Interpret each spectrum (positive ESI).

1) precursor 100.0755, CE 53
'58.0291': 19 [C2H4NO+ (loss of C3H6)];
'60.0449': 100 [C2H6NO+ (loss of C3H4)];
'61.0400': 6;
'62.0832': 4;
'70.0372': 6
Composition C5H10NO+; not identified further. (p = 1.00). Retention time: 1671 s.

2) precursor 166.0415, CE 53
'54.0767': 10;
'63.0234': 10 [C5H3+];
'67.0993': 10;
'89.0389': 32 [C7H5+ (loss of C2H4ClN)];
'90.0471': 15 [C7H6+•];
'91.9462': 10;
'91.9517': 17;
'98.9998': 17 [C5H4Cl+ (loss of C4H5N)];
'125.0157': 100 [C7H6Cl+ (loss of C2H3N)];
'126.9290': 10
Composition C9H9ClN+; not identified further. (p = 0.99). Retention time: 1672 s.

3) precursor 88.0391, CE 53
'63.0927': 3;
'70.0653': 29;
'71.0131': 100 [C3H3O2+ (loss of NH3)];
'81.9714': 4;
'88.0395': 22 [C3H6NO2+ precursor]
Composition C3H6NO2+; not identified further. (p = 1.00). Retention time: 1675 s.

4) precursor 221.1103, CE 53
'62.8958': 8;
'71.9905': 31 [C2H2NS+];
'73.0106': 10 [C3H5S+];
'73.9627': 9;
'90.0375': 40 [C3H8NS+];
'103.0550': 9 [C8H7+];
'105.0704': 30 [C8H9+];
'106.0657': 13 [C7H8N+];
'164.0531': 16 [C9H10NS+ (loss of C3H7N)];
'191.2327': 9;
'221.1109': 100 [C12H17N2S+ precursor]
[M+H]+ of C12H16N2S: Xylazine, Cc1cccc(C)c1NC1=NCCCS1, or an isomer much like it. (p = 0.92). Retention time: 1675 s.
Ranked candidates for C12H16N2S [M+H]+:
Xylazine, Cc1cccc(C)c1NC1=NCCCS1 0.44
other 0.56

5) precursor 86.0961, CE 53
'53.9537': 6;
'56.0498': 18 [C3H6N+ (loss of C2H6)];
'57.0579': 8;
'58.0656': 21 [C3H8N+ (loss of C2H4)];
'68.9831': 7;
'71.0732': 73;
'86.0966': 100 [C5H12N+ precursor]
Composition C5H12N+; not identified further. Class: Organonitrogen compounds. (p = 1.00). Retention time: 1681 s.

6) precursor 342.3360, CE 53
'55.0546': 21 [C4H7+];
'57.0704': 22 [C4H9+];
'85.0956': 21;
'283.2632': 95 [C18H35O2+ (loss of C3H9N)];
'306.7593': 20;
'342.3371': 100 [C21H44NO2+ precursor]
Composition C21H44NO2+; not identified further. (p = 0.98). Retention time: 1688 s.

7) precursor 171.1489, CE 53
'55.0547': 39 [C4H7+];
'72.0447': 100 [C3H6NO+ (loss of C6H13N)];
'91.9509': 17;
'171.1498': 28 [C9H19N2O+ precursor]
Composition C9H19N2O+; not identified further. (p = 0.99). Retention time: 1691 s.

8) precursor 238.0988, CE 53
'67.0545': 3 [C5H7+];
'72.9374': 3;
'89.0389': 12 [C7H5+];
'90.0466': 3;
'98.9999': 4 [C5H4Cl+];
'115.0544': 11 [C9H7+];
'116.0624': 8;
'125.0157': 100 [C7H6Cl+ chlorobenzyl];
'128.0623': 12 [C10H8+•];
'129.0703': 6 [C10H9+];
'130.0781': 2;
'141.0706': 2 [C11H9+ (loss of C2H8ClNO)];
'149.0157': 2 [C9H6Cl+ (loss of C4H11NO)];
'152.0625': 2;
'153.0707': 4;
'154.0786': 2;
'163.0314': 5 [C10H8Cl+ (loss of C3H9NO)];
'165.0106': 3 [C9H6ClO+ (loss of C4H11N)];
'179.0630': 5;
'207.0581': 3;
'220.0892': 6;
'238.1000': 13 [C13H17ClNO+ precursor]
C13H16ClNO, seen as [M+H]+. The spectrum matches Ketamine, CNC1(c2ccccc2Cl)CCCCC1=O (MSI level 2). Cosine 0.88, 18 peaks. Retention time: 1694 s.

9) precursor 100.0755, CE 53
'51.9620': 3;
'58.0291': 12 [C2H4NO+ (loss of C3H6)];
'59.0325': 6;
'60.0448': 100 [C2H6NO+ (loss of C3H4)];
'61.0401': 5;
'70.0371': 5
Composition C5H10NO+; not identified further. (p = 1.00). Retention time: 1695 s.

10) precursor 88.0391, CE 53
'51.9650': 2;
'70.0292': 4 [C3H4NO+ (loss of H2O)];
'70.0654': 19;
'71.0130': 100 [C3H3O2+ (loss of NH3)];
'75.9268': 3;
'88.0395': 18 [C3H6NO2+ precursor]
Composition C3H6NO2+; not identified further. (p = 1.00). Retention time: 1698 s.

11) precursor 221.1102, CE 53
'53.9268': 10;
'58.9880': 10;
'71.9906': 25 [C2H2NS+];
'90.0376': 59 [C3H8NS+];
'105.0699': 12 [C8H9+];
'106.0656': 20 [C7H8N+];
'164.0538': 18 [C9H10NS+ (loss of C3H7N)];
'188.8666': 12;
'221.1112': 100 [C12H17N2S+ precursor]
[M+H]+ of C12H16N2S: Xylazine, Cc1cccc(C)c1NC1=NCCCS1, or an isomer much like it. (p = 0.91). Retention time: 1698 s.
Ranked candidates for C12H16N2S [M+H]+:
Xylazine, Cc1cccc(C)c1NC1=NCCCS1 0.43
other 0.57

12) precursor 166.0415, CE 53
'70.0112': 10;
'89.0389': 24 [C7H5+ (loss of C2H4ClN)];
'90.0467': 12 [C7H6+•];
'91.9518': 14;
'99.0001': 15 [C5H4Cl+ (loss of C4H5N)];
'125.0155': 100 [C7H6Cl+ (loss of C2H3N)];
'155.8662': 12;
'156.9030': 12
Composition C9H9ClN+; not identified further. Class: Benzene and substituted derivatives. (p = 0.99). Retention time: 1698 s.

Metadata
Organism: Rattus norvegicus
Acquired on: Thermo Q Exactive Orbitrap
Material: serum
Treatment: vehicle (saline)
Time: 3 weeks treatment
Health: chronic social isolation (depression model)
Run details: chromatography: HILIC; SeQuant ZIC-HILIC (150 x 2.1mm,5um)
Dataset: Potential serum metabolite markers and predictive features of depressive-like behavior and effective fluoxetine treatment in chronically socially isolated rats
